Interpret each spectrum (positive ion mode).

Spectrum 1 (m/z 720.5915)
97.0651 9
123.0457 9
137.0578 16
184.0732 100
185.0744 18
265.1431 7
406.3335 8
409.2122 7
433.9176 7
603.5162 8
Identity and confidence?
[M+H]+ of PC O-32:0, C40H82NO7P (rule-based lipid annotation). Retention time: 559 s.
Peak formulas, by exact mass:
  97.0651: C6H9O+
  184.0732: C5H15NO4P+
  265.1431: C15H21O4+

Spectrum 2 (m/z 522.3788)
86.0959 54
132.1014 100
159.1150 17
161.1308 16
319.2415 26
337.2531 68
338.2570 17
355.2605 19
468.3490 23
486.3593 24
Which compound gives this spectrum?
C30H52NO6+; most likely C30H51NO6 as [M+H]+. No structure assigned. Class: Steroids and steroid derivatives. (p = 0.90). Retention time: 319 s.
Peak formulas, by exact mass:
  86.0959: C5H12N+
  132.1014: C6H14NO2+
  468.3490: C30H46NO3+ (3 H2O lost)
  486.3593: C30H48NO4+ (2 H2O lost)
Structure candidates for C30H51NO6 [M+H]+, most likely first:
  CC(C)CC(NC(=O)CCC(C)C1CCC2C3C(O)C(O)C4CC(O)CCC4(C)C3CCC12C)C(=O)O (in silico) (0.20)
  Ile/Leu-gMCA, CCC(C)C(NC(=O)CCC(C)C1CCC2C3C(O)C(O)C4CC(O)CCC4(C)C3CCC12C)C(=O)O (in silico) (0.03)
  something else (0.77)

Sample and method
MS platform: maXis
Study design: Newly discovered amino acid conjugated bile acids produced by the microbiome are characterised.
Run details: run type: standard; material: muricholic acid isoleucine conjugate standard; dilution: 1 in 50
Dataset: Novel Conjugate Bile Acids
Tags: bile acids, microbiome
